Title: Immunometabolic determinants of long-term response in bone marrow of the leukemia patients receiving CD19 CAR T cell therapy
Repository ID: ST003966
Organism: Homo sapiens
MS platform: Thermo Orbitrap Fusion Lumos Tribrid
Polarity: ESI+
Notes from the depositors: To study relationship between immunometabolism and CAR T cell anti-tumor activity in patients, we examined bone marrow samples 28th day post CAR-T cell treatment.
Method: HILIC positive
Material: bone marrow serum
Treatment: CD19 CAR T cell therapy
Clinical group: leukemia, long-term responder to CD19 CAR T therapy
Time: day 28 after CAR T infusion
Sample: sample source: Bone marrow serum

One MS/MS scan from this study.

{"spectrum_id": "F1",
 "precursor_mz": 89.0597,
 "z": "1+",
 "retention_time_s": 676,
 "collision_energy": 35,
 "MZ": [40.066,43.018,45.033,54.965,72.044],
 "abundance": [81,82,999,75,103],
 "ion": ["","C2H3O+ loss of C2H6O","C2H5O+ loss of C2H4O","",""]}
Assignment: Composition C4H9O2+; not identified further. May be an in-source fragment.
